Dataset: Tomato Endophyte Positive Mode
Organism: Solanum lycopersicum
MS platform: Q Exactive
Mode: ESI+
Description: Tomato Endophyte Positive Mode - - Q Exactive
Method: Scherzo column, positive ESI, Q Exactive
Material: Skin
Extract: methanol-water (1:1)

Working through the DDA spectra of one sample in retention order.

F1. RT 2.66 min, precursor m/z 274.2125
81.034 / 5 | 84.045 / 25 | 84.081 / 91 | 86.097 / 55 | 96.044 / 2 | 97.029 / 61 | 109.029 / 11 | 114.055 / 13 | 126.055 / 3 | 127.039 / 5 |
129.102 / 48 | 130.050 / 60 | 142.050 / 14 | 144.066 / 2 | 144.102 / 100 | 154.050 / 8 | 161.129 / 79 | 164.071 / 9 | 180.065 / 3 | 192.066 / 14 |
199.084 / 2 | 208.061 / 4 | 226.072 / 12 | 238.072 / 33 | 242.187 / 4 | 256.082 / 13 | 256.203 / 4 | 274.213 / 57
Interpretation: Likely formula C13H27N3O3 ([M+H]+, ion C13H28N3O3+). Likely class: Carboxylic acids and derivatives.
Annotated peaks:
81.034: C5H5O+
84.045: C4H6NO+
84.081: C5H10N+
86.097: C5H12N+
97.029: C5H5O2+
109.029: C6H5O2+
114.055: C5H8NO2+
127.039: C6H7O3+
129.102: C6H13N2O+
130.050: C5H8NO3+
142.050: C6H8NO3+
144.102: C7H14NO2+
161.129: C7H17N2O2+
256.203: C13H26N3O2+ loss of H2O
274.213: C13H28N3O3+ (precursor)

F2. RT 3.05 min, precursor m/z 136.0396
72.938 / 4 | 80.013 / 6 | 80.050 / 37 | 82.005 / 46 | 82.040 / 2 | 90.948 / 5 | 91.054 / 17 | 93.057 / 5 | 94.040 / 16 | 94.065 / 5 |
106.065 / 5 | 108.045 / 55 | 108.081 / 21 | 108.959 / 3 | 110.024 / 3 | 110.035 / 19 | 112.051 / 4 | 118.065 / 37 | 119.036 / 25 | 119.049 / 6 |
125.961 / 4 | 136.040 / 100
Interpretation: Composition C7H6NO2+; not identified further.
Annotated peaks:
80.013: C4H2NO+ loss of C3H4O
80.050: C5H6N+ loss of C2O2
82.005: C4H2O2+•
108.045: C6H6NO+ loss of CO
110.024: C5H4NO2+ loss of C2H2
136.040: C7H6NO2+ (precursor)

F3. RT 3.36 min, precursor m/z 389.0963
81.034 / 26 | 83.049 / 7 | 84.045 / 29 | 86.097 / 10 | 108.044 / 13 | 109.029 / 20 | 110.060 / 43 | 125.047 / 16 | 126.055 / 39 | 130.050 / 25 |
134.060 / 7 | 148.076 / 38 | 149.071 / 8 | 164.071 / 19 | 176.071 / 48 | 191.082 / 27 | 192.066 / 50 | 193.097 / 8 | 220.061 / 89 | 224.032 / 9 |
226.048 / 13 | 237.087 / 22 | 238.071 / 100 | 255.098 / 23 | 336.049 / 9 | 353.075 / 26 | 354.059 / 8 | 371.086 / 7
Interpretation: Likely formula C11H21N2O11P ([M+H]+, ion C11H22N2O11P+).
Annotated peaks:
81.034: C5H5O+
83.049: C5H7O+
84.045: C4H6NO+
86.097: C5H12N+
108.044: C6H6NO+
109.029: C6H5O2+
110.060: C6H8NO+
126.055: C6H8NO2+
130.050: C5H8NO3+
134.060: C8H8NO+
148.076: C9H10NO+
149.071: C8H9N2O+
164.071: C9H10NO2+
176.071: C10H10NO2+
191.082: C10H11N2O2+
192.066: C10H10NO3+
193.097: C10H13N2O2+
224.032: C6H11NO6P+
226.048: C6H13NO6P+
336.049: C11H15NO9P+ loss of 2 H2O + NH3
353.075: C11H18N2O9P+ loss of 2 H2O
354.059: C11H17NO10P+ loss of H2O + NH3
371.086: C11H20N2O10P+ loss of H2O
Candidates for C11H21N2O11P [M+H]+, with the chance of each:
NC(=O)CCC(NCC(=O)C(O)C(O)C(O)COP(=O)(O)O)C(=O)O (in silico) 0.11
NC(=O)CCC(N)C(=O)OCC(=O)C(O)C(O)C(O)COP(=O)(O)O 0.04
none of these 0.85

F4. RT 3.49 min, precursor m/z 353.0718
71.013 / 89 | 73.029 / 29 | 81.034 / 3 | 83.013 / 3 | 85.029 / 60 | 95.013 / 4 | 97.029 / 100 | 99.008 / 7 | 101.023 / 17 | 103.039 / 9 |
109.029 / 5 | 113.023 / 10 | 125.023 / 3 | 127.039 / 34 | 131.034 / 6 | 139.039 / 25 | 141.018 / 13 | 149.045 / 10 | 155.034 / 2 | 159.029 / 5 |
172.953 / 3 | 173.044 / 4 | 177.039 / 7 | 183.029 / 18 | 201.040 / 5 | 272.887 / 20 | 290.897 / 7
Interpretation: Composition C12H17O12+; not identified further.
Annotated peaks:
71.013: C3H3O2+
73.029: C3H5O2+
85.029: C4H5O2+
95.013: C5H3O2+
97.029: C5H5O2+
99.008: C4H3O3+
101.023: C4H5O3+
103.039: C4H7O3+
109.029: C6H5O2+
113.023: C5H5O3+
127.039: C6H7O3+
131.034: C5H7O4+
139.039: C7H7O3+
141.018: C6H5O4+
149.045: C5H9O5+
159.029: C6H7O5+
177.039: C6H9O6+
183.029: C8H7O5+
201.040: C8H9O6+

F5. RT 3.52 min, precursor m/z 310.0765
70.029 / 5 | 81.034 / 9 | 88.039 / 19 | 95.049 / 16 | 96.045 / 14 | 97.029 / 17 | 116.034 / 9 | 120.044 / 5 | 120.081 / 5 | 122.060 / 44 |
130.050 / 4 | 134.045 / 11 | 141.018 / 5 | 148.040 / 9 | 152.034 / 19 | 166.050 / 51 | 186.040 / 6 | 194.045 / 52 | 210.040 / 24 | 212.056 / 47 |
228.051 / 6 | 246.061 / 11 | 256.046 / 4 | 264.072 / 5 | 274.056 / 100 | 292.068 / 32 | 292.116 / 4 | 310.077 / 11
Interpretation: Ion formula probably C10H16NO10+.
Annotated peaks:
70.029: C3H4NO+
81.034: C5H5O+
88.039: C3H6NO2+
95.049: C6H7O+
96.045: C5H6NO+
97.029: C5H5O2+
116.034: C4H6NO3+
120.044: C7H6NO+
120.081: C8H10N+
122.060: C7H8NO+
130.050: C5H8NO3+
134.045: C4H8NO4+
141.018: C6H5O4+
148.040: C8H6NO2+
152.034: C7H6NO3+
166.050: C8H8NO3+
186.040: C7H8NO5+
194.045: C9H8NO4+
210.040: C9H8NO5+
212.056: C9H10NO5+ loss of CH6O5
228.051: C9H10NO6+ loss of CH6O4
246.061: C9H12NO7+ loss of CH2O2 + H2O
256.046: C10H10NO7+ loss of 3 H2O
264.072: C9H14NO8+ loss of CH2O2
274.056: C10H12NO8+ loss of 2 H2O
292.068: C10H14NO9+ loss of H2O
310.077: C10H16NO10+ (precursor)

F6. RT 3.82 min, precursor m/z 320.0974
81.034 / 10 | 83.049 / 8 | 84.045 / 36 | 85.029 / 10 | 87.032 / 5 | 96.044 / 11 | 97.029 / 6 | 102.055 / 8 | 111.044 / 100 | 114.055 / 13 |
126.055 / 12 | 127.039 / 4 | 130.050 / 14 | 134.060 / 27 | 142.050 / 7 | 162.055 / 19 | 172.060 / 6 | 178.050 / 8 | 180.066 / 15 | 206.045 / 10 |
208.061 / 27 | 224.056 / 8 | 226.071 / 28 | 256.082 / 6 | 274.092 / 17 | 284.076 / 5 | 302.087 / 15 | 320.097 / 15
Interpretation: Composition C12H18NO9+; not identified further.
Annotated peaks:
81.034: C5H5O+
83.049: C5H7O+
84.045: C4H6NO+
85.029: C4H5O2+
96.044: C5H6NO+
97.029: C5H5O2+
102.055: C4H8NO2+
111.044: C6H7O2+
114.055: C5H8NO2+
126.055: C6H8NO2+
127.039: C6H7O3+
130.050: C5H8NO3+
134.060: C8H8NO+
142.050: C6H8NO3+
162.055: C9H8NO2+
172.060: C7H10NO4+
178.050: C9H8NO3+
180.066: C9H10NO3+
206.045: C10H8NO4+
208.061: C10H10NO4+
224.056: C10H10NO5+ loss of C2H8O4
226.071: C10H12NO5+ loss of C2H6O4
256.082: C11H14NO6+ loss of CH2O2 + H2O
274.092: C11H16NO7+ loss of CH2O2
284.076: C12H14NO7+ loss of 2 H2O
302.087: C12H16NO8+ loss of H2O
320.097: C12H18NO9+ (precursor)

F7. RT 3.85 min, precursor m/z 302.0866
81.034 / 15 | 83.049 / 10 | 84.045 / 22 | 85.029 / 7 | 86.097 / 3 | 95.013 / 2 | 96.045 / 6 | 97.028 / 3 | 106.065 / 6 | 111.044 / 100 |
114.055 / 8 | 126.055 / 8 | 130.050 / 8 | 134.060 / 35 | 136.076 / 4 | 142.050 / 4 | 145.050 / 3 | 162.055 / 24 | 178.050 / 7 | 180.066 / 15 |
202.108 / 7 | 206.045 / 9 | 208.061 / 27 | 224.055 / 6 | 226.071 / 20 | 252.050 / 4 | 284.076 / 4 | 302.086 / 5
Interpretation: Ion formula probably C12H16NO8+.
Annotated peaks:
81.034: C5H5O+
83.049: C5H7O+
84.045: C4H6NO+
85.029: C4H5O2+
96.045: C5H6NO+
106.065: C7H8N+
111.044: C6H7O2+
114.055: C5H8NO2+
126.055: C6H8NO2+
130.050: C5H8NO3+
134.060: C8H8NO+
136.076: C8H10NO+
142.050: C6H8NO3+
162.055: C9H8NO2+
178.050: C9H8NO3+
180.066: C9H10NO3+
202.108: C9H16NO4+ loss of C3O4
206.045: C10H8NO4+ loss of C2H8O4
208.061: C10H10NO4+ loss of C2H6O4
224.055: C10H10NO5+ loss of C2H6O3
226.071: C10H12NO5+ loss of C2H4O3
284.076: C12H14NO7+ loss of H2O
302.086: C12H16NO8+ (precursor)

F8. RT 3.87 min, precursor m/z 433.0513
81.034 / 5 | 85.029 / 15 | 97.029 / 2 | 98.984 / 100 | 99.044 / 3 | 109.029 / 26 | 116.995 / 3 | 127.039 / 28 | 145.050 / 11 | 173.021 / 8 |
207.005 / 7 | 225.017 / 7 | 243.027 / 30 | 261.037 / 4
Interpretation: Composition C9H23O15P2+; not identified further. Another ion of the same compound would help confirm this.
Annotated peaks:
81.034: C5H5O+
85.029: C4H5O2+
98.984: H4O4P+
109.029: C6H5O2+
127.039: C6H7O3+
145.050: C6H9O4+
173.021: C3H10O6P+
207.005: C6H8O6P+
225.017: C6H10O7P+
243.027: C6H12O8P+
261.037: C6H14O9P+

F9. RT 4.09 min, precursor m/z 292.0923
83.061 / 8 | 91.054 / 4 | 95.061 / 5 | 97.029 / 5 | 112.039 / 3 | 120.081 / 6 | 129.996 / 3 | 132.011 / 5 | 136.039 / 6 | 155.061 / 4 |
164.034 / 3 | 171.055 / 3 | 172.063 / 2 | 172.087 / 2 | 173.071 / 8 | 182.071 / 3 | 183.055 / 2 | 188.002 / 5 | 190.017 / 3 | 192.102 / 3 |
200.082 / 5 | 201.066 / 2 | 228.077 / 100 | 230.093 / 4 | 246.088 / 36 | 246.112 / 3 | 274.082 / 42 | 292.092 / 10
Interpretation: Likely formula C13H13N3O5 ([M+H]+, ion C13H14N3O5+).
Annotated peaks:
83.061: C4H7N2+
95.061: C5H7N2+
97.029: C5H5O2+
120.081: C8H10N+
136.039: C7H6NO2+
173.071: C10H9N2O+
200.082: C11H10N3O+ loss of C2H4O4
228.077: C12H10N3O2+ loss of CH2O2 + H2O
246.088: C12H12N3O3+ loss of CH2O2
274.082: C13H12N3O4+ loss of H2O
292.092: C13H14N3O5+ (precursor)

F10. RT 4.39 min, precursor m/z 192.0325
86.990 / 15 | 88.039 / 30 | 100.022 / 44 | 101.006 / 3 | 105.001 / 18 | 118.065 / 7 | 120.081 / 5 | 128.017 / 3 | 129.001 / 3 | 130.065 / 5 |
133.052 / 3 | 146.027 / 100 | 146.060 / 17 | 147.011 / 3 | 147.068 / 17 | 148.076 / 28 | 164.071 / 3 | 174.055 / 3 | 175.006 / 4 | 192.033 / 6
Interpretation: Likely formula C6H9NO4S ([M+H]+, ion C6H10NO4S+). Likely class: Carboxylic acids and derivatives.
Annotated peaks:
86.990: C3H3OS+
88.039: C3H6NO2+
100.022: C4H6NS+ loss of C2H4O4
105.001: C3H5O2S+ loss of C3H5NO2
146.027: C5H8NO2S+ loss of CH2O2
192.033: C6H10NO4S+ (precursor)
Candidates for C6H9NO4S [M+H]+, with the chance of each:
2-methyl-1,3-thiazolidine-2,4-dicarboxylic acid, CC1(C(=O)O)NC(C(=O)O)CS1 0.50
2-(carboxymethyl)-1,3-thiazolidine-4-carboxylic acid, O=C(O)CC1NC(C(=O)O)CS1 0.08
2-methyl-1,3-thiazolidine-2,5-dicarboxylic acid, CC1(C(=O)O)NCC(C(=O)O)S1 0.05
thiomorpholine-3,5-dicarboxylic acid, O=C(O)C1CSCC(C(=O)O)N1 0.04
none of these 0.33

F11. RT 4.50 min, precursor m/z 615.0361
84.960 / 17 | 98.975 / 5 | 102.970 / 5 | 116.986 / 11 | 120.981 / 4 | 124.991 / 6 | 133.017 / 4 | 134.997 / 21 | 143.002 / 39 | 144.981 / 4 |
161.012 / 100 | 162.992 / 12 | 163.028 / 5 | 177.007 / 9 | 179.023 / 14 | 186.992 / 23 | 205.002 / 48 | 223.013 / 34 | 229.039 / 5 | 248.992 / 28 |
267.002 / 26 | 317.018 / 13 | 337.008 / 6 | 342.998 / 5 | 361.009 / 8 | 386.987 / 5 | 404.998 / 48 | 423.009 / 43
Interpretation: Unknown.

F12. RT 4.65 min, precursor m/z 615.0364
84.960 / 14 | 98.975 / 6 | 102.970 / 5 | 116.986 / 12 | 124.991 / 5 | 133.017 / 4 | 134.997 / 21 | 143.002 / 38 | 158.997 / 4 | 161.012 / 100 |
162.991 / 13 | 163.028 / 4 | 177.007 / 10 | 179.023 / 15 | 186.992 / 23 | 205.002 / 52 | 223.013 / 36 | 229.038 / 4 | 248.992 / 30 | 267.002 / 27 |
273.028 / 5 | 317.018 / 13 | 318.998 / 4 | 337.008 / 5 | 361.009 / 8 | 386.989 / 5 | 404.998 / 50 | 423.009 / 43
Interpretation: Unknown.

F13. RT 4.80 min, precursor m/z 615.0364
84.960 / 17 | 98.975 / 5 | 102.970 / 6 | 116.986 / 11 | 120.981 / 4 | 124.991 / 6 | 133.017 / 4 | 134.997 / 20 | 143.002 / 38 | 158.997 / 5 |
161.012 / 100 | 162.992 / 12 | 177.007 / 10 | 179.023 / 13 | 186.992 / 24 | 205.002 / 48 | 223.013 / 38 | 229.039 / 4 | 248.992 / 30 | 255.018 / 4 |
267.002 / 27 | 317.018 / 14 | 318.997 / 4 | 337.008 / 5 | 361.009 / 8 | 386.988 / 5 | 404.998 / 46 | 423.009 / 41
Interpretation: Unknown.

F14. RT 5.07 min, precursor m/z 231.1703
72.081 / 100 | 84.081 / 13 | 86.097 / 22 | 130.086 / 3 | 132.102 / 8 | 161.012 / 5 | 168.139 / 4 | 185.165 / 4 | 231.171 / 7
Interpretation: Likely formula C11H22N2O3 ([M+H]+, ion C11H23N2O3+). Likely class: Carboxylic acids and derivatives.
Annotated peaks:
72.081: C4H10N+
84.081: C5H10N+
86.097: C5H12N+
132.102: C6H14NO2+ loss of C5H9NO
168.139: C10H18NO+ loss of CH5NO2
231.171: C11H23N2O3+ (precursor)
Candidates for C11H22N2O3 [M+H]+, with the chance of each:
Valylleucine, CC(C)CC(NC(=O)C(N)C(C)C)C(=O)O 0.08
ValylIsoleucine, CCC(C)C(NC(=O)C(N)C(C)C)C(=O)O 0.05
none of these 0.87

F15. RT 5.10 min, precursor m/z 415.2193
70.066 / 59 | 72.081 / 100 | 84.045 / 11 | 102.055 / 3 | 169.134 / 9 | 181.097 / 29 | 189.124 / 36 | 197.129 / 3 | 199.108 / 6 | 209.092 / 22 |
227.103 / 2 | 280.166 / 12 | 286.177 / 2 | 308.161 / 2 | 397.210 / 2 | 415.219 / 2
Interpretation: Likely formula C18H30N4O7 ([M+H]+, ion C18H31N4O7+). Likely class: Polypeptides.
Annotated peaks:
70.066: C4H8N+
72.081: C4H10N+
84.045: C4H6NO+
169.134: C9H17N2O+
181.097: C9H13N2O2+
189.124: C8H17N2O3+
199.108: C9H15N2O3+
209.092: C10H13N2O3+
280.166: C14H22N3O3+
415.219: C18H31N4O7+ (precursor)
Candidates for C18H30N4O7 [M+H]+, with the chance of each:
CC(NC(=O)C(NC(=O)C1CCCN1C(=O)C(N)CCC(=O)O)C(C)C)C(=O)O (in silico) 0.15
none of these 0.85

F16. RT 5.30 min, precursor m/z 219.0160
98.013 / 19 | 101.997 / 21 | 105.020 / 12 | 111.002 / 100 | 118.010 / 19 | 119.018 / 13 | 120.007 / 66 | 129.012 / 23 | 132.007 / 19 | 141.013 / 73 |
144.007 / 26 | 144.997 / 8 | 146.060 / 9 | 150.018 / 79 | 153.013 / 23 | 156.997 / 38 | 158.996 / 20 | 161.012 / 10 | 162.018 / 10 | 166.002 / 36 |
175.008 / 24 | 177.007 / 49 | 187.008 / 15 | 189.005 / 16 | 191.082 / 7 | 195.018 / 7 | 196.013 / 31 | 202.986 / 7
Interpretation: Not annotated.

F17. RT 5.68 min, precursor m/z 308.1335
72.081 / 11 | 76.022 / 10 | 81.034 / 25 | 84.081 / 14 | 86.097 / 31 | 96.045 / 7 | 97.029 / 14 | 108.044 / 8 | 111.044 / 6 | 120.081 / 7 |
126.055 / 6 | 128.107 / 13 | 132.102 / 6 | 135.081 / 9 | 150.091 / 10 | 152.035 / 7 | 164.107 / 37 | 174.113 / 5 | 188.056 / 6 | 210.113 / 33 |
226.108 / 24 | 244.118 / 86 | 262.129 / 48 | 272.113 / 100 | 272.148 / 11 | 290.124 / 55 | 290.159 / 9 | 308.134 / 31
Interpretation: Likely formula C12H21NO8 ([M+H]+, ion C12H22NO8+). Likely class: Carboxylic acids and derivatives.
Annotated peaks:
72.081: C4H10N+
81.034: C5H5O+
84.081: C5H10N+
86.097: C5H12N+
96.045: C5H6NO+
97.029: C5H5O2+
108.044: C6H6NO+
111.044: C6H7O2+
120.081: C8H10N+
126.055: C6H8NO2+
128.107: C7H14NO+
132.102: C6H14NO2+
135.081: C9H11O+
150.091: C9H12NO+
152.035: C7H6NO3+
164.107: C10H14NO+
174.113: C8H16NO3+
188.056: C7H10NO5+
210.113: C11H16NO3+ loss of CH6O5
226.108: C11H16NO4+ loss of CH6O4
244.118: C11H18NO5+ loss of CH2O2 + H2O
262.129: C11H20NO6+ loss of CH2O2
272.113: C12H18NO6+ loss of 2 H2O
290.124: C12H20NO7+ loss of H2O
308.134: C12H22NO8+ (precursor)
Candidates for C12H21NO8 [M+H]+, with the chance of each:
CC(C)CC(NC(=O)C1OC(O)C(O)C(O)C1O)C(=O)O (in silico) 0.14
CCC(C)C(NC(=O)C1OC(O)C(O)C(O)C1O)C(=O)O (in silico) 0.03
none of these 0.83

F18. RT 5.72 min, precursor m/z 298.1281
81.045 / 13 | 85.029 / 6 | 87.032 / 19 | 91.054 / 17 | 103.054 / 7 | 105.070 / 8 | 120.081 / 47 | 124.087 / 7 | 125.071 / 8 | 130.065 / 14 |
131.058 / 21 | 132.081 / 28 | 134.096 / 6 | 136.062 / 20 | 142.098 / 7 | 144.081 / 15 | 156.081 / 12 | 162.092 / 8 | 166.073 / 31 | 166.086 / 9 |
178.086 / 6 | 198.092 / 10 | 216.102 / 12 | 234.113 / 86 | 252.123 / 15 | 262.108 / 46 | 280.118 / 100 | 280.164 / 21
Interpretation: Likely formula C14H19NO6 ([M+H]+, ion C14H20NO6+). Likely class: Carboxylic acids and derivatives.
Annotated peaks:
85.029: C4H5O2+
91.054: C7H7+
103.054: C8H7+
105.070: C8H9+
120.081: C8H10N+
130.065: C9H8N+
132.081: C9H10N+
134.096: C9H12N+
144.081: C10H10N+
156.081: C11H10N+
162.092: C10H12NO+
166.086: C9H12NO2+
178.086: C10H12NO2+
198.092: C13H12NO+
216.102: C13H14NO2+ loss of CH6O4
234.113: C13H16NO3+ loss of CH2O2 + H2O
252.123: C13H18NO4+ loss of CH2O2
262.108: C14H16NO4+ loss of 2 H2O
280.118: C14H18NO5+ loss of H2O
Candidates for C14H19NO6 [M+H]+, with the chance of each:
O=C(O)C(Cc1ccccc1)NCC1(O)OCC(O)C1O 0.24
O=C(O)C(Cc1ccccc1)NCC(=O)C(O)C(O)CO 0.19
none of these 0.57

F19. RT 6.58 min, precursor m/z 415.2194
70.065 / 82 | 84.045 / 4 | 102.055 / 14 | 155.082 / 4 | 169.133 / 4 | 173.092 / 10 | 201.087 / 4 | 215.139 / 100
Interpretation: Likely formula C18H30N4O7 ([M+H]+, ion C18H31N4O7+).
Annotated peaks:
70.065: C4H8N+
102.055: C4H8NO2+
173.092: C7H13N2O3+
201.087: C8H13N2O4+
215.139: C10H19N2O3+
Candidates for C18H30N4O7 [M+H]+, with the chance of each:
CC(NC(=O)C(N)CCC(=O)O)C(=O)N1CCCC1C(=O)NC(C(=O)O)C(C)C (in silico) 0.10
CC(N)C(=O)NC(CCC(=O)O)C(=O)N1CCCC1C(=O)NC(C(=O)O)C(C)C (in silico) 0.04
none of these 0.86

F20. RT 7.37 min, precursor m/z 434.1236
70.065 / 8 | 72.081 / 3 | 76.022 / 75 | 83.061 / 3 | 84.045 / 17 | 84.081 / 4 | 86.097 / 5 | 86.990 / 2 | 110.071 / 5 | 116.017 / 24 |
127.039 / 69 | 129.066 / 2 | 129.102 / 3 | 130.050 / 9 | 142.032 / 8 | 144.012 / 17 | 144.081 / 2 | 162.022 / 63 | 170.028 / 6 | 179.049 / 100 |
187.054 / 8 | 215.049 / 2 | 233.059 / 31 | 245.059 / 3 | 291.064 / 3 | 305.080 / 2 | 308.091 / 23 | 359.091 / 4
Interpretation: Likely formula C16H23N3O9S ([M+H]+, ion C16H24N3O9S+). Likely class: Carboxylic acids and derivatives.
Annotated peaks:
70.065: C4H8N+
76.022: C2H6NS+
84.045: C4H6NO+
84.081: C5H10N+
86.097: C5H12N+
110.071: C5H8N3+
116.017: C4H6NOS+
127.039: C6H7O3+
130.050: C5H8NO3+
142.032: C6H8NOS+
144.012: C5H6NO2S+
162.022: C5H8NO3S+
170.028: C7H8NO2S+
308.091: C10H18N3O6S+

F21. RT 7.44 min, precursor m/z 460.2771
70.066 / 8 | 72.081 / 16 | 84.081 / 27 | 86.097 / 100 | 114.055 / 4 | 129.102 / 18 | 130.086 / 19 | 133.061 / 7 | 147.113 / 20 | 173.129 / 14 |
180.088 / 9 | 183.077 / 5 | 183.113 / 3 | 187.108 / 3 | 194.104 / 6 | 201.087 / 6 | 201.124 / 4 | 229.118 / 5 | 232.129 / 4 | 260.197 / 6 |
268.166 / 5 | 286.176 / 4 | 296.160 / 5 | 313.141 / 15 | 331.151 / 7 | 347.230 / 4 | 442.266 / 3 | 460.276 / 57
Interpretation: Likely formula C20H37N5O7 ([M+H]+, ion C20H38N5O7+).
Annotated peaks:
70.066: C4H8N+
72.081: C4H10N+
84.081: C5H10N+
86.097: C5H12N+
129.102: C6H13N2O+
130.086: C6H12NO2+
133.061: C4H9N2O3+
147.113: C6H15N2O2+
173.129: C8H17N2O2+
180.088: C7H10N5O+
183.077: C8H11N2O3+
194.104: C8H12N5O+
201.087: C8H13N2O4+
201.124: C9H17N2O3+
229.118: C10H17N2O4+
232.129: C9H18N3O4+
260.197: C12H26N3O3+
268.166: C13H22N3O3+
296.160: C14H22N3O4+
313.141: C14H21N2O6+
331.151: C14H23N2O7+
460.276: C20H38N5O7+ (precursor)

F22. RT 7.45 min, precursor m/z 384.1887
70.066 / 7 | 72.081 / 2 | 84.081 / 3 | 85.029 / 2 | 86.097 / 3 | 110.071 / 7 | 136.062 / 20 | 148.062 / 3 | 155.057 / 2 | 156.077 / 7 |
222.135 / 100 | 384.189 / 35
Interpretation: Likely formula C16H25N5O6 ([M+H]+, ion C16H26N5O6+).
Annotated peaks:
70.066: C4H8N+
110.071: C5H8N3+
136.062: C5H6N5+
156.077: C6H10N3O2+
222.135: C10H16N5O+
384.189: C16H26N5O6+ (precursor)
Candidates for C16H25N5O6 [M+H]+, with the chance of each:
Dihydrozeatin O-Glucoside, CC(CCNc1ncnc2[nH]cnc12)COC1OC(CO)C(O)C(O)C1O 0.22
Dihydrozeatin-9-glucoside, CC(CO)CCNc1ncnc2c1ncn2C1OC(CO)C(O)C(O)C1O 0.20
dihydrozeatin-7-N-glucose, CC(CO)CCNc1ncnc2ncn(C3OC(CO)C(O)C(O)C3O)c12 0.19
none of these 0.39
